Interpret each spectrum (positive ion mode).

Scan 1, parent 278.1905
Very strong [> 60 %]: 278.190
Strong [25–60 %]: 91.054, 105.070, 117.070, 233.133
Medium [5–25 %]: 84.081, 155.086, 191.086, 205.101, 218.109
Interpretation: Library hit: Amitriptyline; C20H23N; [M+H]+; CN(C)CCC=C1c2ccccc2CCc2ccccc21. Retention 4.4 min.
Fragment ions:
  84.081 = C5H10N+ (C15H14 lost)
  91.054 = C7H7+ benzyl/tropylium
  105.070 = C8H9+ (C12H15N lost)
  117.070 = C9H9+ (C11H15N lost)
  155.086 = C12H11+ (C8H13N lost)
  191.086 = C15H11+ (C5H13N lost)
  205.101 = C16H13+ (piece *C=C1c2ccccc2CCc2ccccc21)
  218.109 = C17H14+•
  233.133 = C18H17+ (C2H7N lost)
  278.190 = precursor

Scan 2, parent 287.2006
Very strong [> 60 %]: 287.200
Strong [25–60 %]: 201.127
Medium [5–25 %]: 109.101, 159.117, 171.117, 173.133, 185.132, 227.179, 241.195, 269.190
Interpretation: Composition C19H27O2+; not identified further. Confidence 1.00. Retention 4.6 min.
Fragment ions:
  109.101 = C8H13+ (C11H14O2 lost)
  171.117 = C13H15+ (C6H12O2 lost)
  173.133 = C13H17+ (C6H10O2 lost)
  185.132 = C14H17+ (C5H10O2 lost)
  201.127 = C14H17O+ (C5H10O lost)
  227.179 = C17H23+ (C2H4O2 lost)
  241.195 = C18H25+ (CH2O2 lost)
  269.190 = C19H25O+ (H2O lost)
  287.200 = precursor

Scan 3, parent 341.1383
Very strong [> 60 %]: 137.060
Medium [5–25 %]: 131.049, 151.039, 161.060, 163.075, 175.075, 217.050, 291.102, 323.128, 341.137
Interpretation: Composition C20H21O5+; not identified further. Confidence 1.00. Retention 4.5 min.
Fragment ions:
  131.049 = C9H7O+
  137.060 = C8H9O2+
  151.039 = C8H7O3+ (C12H14O2 lost)
  161.060 = C10H9O2+ (C10H12O3 lost)
  163.075 = C10H11O2+ (C10H10O3 lost)
  175.075 = C11H11O2+ (C9H10O3 lost)
  217.050 = C12H9O4+ (C8H12O lost)
  291.102 = C19H15O3+ (CH6O2 lost)
  323.128 = C20H19O4+ (H2O lost)
  341.137 = precursor

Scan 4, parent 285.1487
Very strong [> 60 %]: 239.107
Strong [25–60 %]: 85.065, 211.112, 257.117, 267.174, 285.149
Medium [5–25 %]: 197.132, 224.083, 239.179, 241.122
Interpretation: Composition C18H21O3+; not identified further. Confidence 0.99. Retention 4.5 min.
Fragment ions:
  85.065 = C5H9O+
  197.132 = C15H17+ (C3H4O3 lost)
  211.112 = C15H15O+ (C3H6O2 lost)
  224.083 = C15H12O2+•
  239.107 = C16H15O2+ (C2H6O lost)
  241.122 = C16H17O2+ (C2H4O lost)
  257.117 = C16H17O3+ (C2H4 lost)
  285.149 = precursor

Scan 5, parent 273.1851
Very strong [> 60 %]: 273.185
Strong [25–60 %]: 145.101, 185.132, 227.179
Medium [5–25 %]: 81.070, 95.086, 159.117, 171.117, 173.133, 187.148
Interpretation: Composition C18H25O2+; not identified further. Confidence 1.00. Retention 4.5 min.
Fragment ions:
  81.070 = C6H9+ (C12H16O2 lost)
  95.086 = C7H11+ (C11H14O2 lost)
  171.117 = C13H15+ (C5H10O2 lost)
  173.133 = C13H17+ (C5H8O2 lost)
  185.132 = C14H17+ (C4H8O2 lost)
  187.148 = C14H19+ (C4H6O2 lost)
  227.179 = C17H23+ (CH2O2 lost)
  273.185 = precursor

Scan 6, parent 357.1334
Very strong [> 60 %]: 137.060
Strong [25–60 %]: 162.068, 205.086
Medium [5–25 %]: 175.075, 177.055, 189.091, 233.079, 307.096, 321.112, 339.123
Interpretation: Composition C20H21O6+; not identified further. Confidence 1.00. Retention 4.4 min.
Fragment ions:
  137.060 = C8H9O2+
  162.068 = C10H10O2+•
  175.075 = C11H11O2+ (C9H10O4 lost)
  177.055 = C10H9O3+ (C10H12O3 lost)
  189.091 = C12H13O2+ (C8H8O4 lost)
  205.086 = C12H13O3+ (C8H8O3 lost)
  307.096 = C19H15O4+ (CH6O2 lost)
  321.112 = C20H17O4+ (2 H2O lost)
  339.123 = C20H19O5+ (H2O lost)

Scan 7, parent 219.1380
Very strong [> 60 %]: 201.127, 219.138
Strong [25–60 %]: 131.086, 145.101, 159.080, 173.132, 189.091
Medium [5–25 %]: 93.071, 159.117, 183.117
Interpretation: Composition C14H19O2+; not identified further. Confidence 1.00. Retention 4.5 min.
Fragment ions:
  159.080 = C11H11O+ (C3H8O lost)
  173.132 = C13H17+ (CH2O2 lost)
  183.117 = C14H15+ (2 H2O lost)
  189.091 = C12H13O2+ (C2H6 lost)
  201.127 = C14H17O+ (H2O lost)
  219.138 = precursor

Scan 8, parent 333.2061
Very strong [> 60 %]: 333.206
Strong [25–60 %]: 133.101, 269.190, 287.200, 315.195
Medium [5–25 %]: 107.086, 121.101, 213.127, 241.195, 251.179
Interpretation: Composition C20H29O4+; not identified further. Confidence 1.00. Retention 4.4 min.
Fragment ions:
  107.086 = C8H11+
  213.127 = C15H17O+ (C5H12O3 lost)
  241.195 = C18H25+ (C2H4O4 lost)
  251.179 = C19H23+ (CH6O4 lost)
  269.190 = C19H25O+ (CH2O2 + H2O lost)
  287.200 = C19H27O2+ (CH2O2 lost)
  315.195 = C20H27O3+ (H2O lost)
  333.206 = precursor

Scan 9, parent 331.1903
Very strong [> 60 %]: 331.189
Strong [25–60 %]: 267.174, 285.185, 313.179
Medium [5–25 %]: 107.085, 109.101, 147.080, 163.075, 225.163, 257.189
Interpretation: Composition C20H27O4+; not identified further. Confidence 1.00. Retention 4.5 min.
Fragment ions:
  107.085 = C8H11+
  109.101 = C8H13+
  147.080 = C10H11O+ (C10H16O3 lost)
  163.075 = C10H11O2+ (C10H16O2 lost)
  225.163 = C17H21+ (C3H6O4 lost)
  257.189 = C18H25O+ (C2H2O3 lost)
  267.174 = C19H23O+ (CH2O2 + H2O lost)
  285.185 = C19H25O2+ (CH2O2 lost)
  313.179 = C20H25O3+ (H2O lost)
  331.189 = precursor

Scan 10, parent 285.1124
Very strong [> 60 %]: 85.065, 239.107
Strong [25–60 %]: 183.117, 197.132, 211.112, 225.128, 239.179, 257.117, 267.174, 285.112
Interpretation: Composition C17H17O4+; not identified further. Confidence 0.98. Retention 4.6 min.
Fragment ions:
  85.065 = C5H9O+
  183.117 = C14H15+ (C3H2O4 lost)
  197.132 = C15H17+ (C2O4 lost)
  211.112 = C15H15O+ (C2H2O3 lost)
  239.107 = C16H15O2+ (CH2O2 lost)
  257.117 = C16H17O3+ (CO lost)
  285.112 = precursor

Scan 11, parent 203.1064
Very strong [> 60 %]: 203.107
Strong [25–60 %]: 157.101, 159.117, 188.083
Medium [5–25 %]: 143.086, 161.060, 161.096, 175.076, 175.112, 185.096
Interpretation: Composition C13H15O2+; not identified further. Confidence 0.96. Retention 4.6 min.
Fragment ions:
  143.086 = C11H11+ (C2H4O2 lost)
  157.101 = C12H13+ (CH2O2 lost)
  161.060 = C10H9O2+ (C3H6 lost)
  161.096 = C11H13O+ (C2H2O lost)
  175.076 = C11H11O2+ (C2H4 lost)
  175.112 = C12H15O+ (CO lost)
  185.096 = C13H13O+ (H2O lost)
  188.083 = C12H12O2+•
  203.107 = precursor

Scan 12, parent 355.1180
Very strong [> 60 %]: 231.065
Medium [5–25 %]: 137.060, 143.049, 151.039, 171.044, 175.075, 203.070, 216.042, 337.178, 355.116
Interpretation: Likely formula C20H18O6 ([M+H]+, ion C20H19O6+). Confidence 0.90. Retention 4.6 min.
Structure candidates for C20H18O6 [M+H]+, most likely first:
  21% COc1cc(C=C(C=O)C(C=O)=Cc2ccc(O)c(OC)c2)ccc1O
  7% COc1cc(C2Oc3c(OC)cc(C=CC=O)cc3C2C=O)ccc1O
  6% COc1cc(C=C(C=O)c2c(C=CC=O)ccc(OC)c2O)ccc1O
  5% Preussidone, COc1cc(C2=CC(=O)C(C)(c3ccc(O)c(OC)c3)C2=O)ccc1O
  61% something else
Fragment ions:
  137.060 = C8H9O2+
  143.049 = C10H7O+
  151.039 = C8H7O3+
  171.044 = C11H7O2+ (C9H12O4 lost)
  175.075 = C11H11O2+ (C9H8O4 lost)
  203.070 = C12H11O3+ (C8H8O3 lost)
  216.042 = C12H8O4+•
  231.065 = C13H11O4+ (C7H8O2 lost)
  355.116 = precursor

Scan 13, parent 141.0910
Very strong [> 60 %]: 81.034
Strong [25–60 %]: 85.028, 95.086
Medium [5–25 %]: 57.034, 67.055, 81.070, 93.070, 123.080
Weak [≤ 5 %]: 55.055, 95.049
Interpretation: Composition C8H13O2+; not identified further. Confidence 0.99. Retention 4.6 min.
Fragment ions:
  55.055 = C4H7+ (C4H6O2 lost)
  57.034 = C3H5O+ (C5H8O lost)
  67.055 = C5H7+ (C3H6O2 lost)
  81.034 = C5H5O+ (C3H8O lost)
  81.070 = C6H9+ (C2H4O2 lost)
  85.028 = C4H5O2+ (C4H8 lost)
  93.070 = C7H9+ (CH4O2 lost)
  95.086 = C7H11+ (CH2O2 lost)
  123.080 = C8H11O+ (H2O lost)

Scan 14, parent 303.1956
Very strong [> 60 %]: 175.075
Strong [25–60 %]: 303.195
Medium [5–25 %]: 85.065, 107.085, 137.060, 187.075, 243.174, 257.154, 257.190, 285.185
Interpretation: Composition C19H27O3+; not identified further. Confidence 1.00. Retention 4.6 min.
Fragment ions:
  85.065 = C5H9O+
  107.085 = C8H11+ (C11H16O3 lost)
  137.060 = C8H9O2+ (C11H18O lost)
  175.075 = C11H11O2+ (C8H16O lost)
  187.075 = C12H11O2+ (C7H16O lost)
  243.174 = C17H23O+ (C2H4O2 lost)
  257.154 = C17H21O2+ (C2H6O lost)
  257.190 = C18H25O+ (CH2O2 lost)
  285.185 = C19H25O2+ (H2O lost)
  303.195 = precursor

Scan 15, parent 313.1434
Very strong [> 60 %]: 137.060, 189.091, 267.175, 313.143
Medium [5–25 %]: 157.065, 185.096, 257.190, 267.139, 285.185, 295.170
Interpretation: Composition C19H21O4+; not identified further. Confidence 0.99. Retention 4.5 min.
Fragment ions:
  137.060 = C8H9O2+ (C11H12O2 lost)
  157.065 = C11H9O+ (C8H12O3 lost)
  185.096 = C13H13O+ (C6H8O3 lost)
  189.091 = C12H13O2+ (C7H8O2 lost)
  267.139 = C18H19O2+ (CH2O2 lost)
  313.143 = precursor

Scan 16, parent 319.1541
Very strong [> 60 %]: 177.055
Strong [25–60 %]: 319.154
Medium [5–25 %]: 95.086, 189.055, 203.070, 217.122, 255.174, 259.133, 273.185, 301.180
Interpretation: Likely formula C18H22O5 ([M+H]+, ion C18H23O5+). Confidence 0.91. Retention 4.5 min.
Fragment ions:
  95.086 = C7H11+
  177.055 = C10H9O3+ (C8H14O2 lost)
  189.055 = C11H9O3+ (C7H14O2 lost)
  203.070 = C12H11O3+ (C6H12O2 lost)
  217.122 = C14H17O2+ (C4H6O3 lost)
  259.133 = C16H19O3+ (C2H4O2 lost)
  319.154 = precursor

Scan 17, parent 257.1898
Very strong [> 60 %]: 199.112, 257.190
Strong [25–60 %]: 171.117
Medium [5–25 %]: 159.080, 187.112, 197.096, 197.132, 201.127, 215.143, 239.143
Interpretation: Composition C18H25O+; not identified further. Confidence 1.00. Retention 4.7 min.
Fragment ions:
  159.080 = C11H11O+ (C7H14 lost)
  171.117 = C13H15+ (C5H10O lost)
  187.112 = C13H15O+ (C5H10 lost)
  197.132 = C15H17+ (C3H8O lost)
  199.112 = C14H15O+ (C4H10 lost)
  201.127 = C14H17O+ (C4H8 lost)
  215.143 = C15H19O+ (C3H6 lost)
  257.190 = precursor

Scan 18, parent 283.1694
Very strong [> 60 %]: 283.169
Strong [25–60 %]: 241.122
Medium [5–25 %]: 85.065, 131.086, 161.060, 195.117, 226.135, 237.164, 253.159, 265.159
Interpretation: Composition C19H23O2+; not identified further. Confidence 0.99. Retention 4.4 min.
Fragment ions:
  85.065 = C5H9O+ (C14H14O lost)
  161.060 = C10H9O2+ (C9H14 lost)
  195.117 = C15H15+ (C4H8O2 lost)
  226.135 = C16H18O+•
  237.164 = C18H21+ (CH2O2 lost)
  241.122 = C16H17O2+ (C3H6 lost)
  253.159 = C18H21O+ (CH2O lost)
  265.159 = C19H21O+ (H2O lost)
  283.169 = precursor

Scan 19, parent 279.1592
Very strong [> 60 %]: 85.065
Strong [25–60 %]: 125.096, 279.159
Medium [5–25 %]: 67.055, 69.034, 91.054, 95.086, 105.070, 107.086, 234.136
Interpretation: Composition C16H23O4+; not identified further. Confidence 1.00. Retention 4.4 min.
Fragment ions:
  67.055 = C5H7+
  69.034 = C4H5O+
  85.065 = C5H9O+ (C11H14O3 lost)
  91.054 = C7H7+ (C9H16O4 lost)
  95.086 = C7H11+ (C9H12O4 lost)
  105.070 = C8H9+ (C8H14O4 lost)
  107.086 = C8H11+ (C8H12O4 lost)
  125.096 = C8H13O+ (C8H10O3 lost)
  279.159 = precursor

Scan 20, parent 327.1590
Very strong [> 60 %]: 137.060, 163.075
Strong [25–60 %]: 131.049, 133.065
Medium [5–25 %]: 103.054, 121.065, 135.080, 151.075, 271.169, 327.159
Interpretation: Composition C20H23O4+; not identified further. Confidence 1.00. Retention 4.4 min.
Fragment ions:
  103.054 = C8H7+
  121.065 = C8H9O+
  131.049 = C9H7O+ (C11H16O3 lost)
  133.065 = C9H9O+ (C11H14O3 lost)
  135.080 = C9H11O+ (C11H12O3 lost)
  137.060 = C8H9O2+ (C12H14O2 lost)
  151.075 = C9H11O2+ (C11H12O2 lost)
  163.075 = C10H11O2+ (C10H12O2 lost)
  271.169 = C18H23O2+ (C2O2 lost)
  327.159 = precursor

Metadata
Source given for the study: environmental samples
Acquired on: Q Exactive
Run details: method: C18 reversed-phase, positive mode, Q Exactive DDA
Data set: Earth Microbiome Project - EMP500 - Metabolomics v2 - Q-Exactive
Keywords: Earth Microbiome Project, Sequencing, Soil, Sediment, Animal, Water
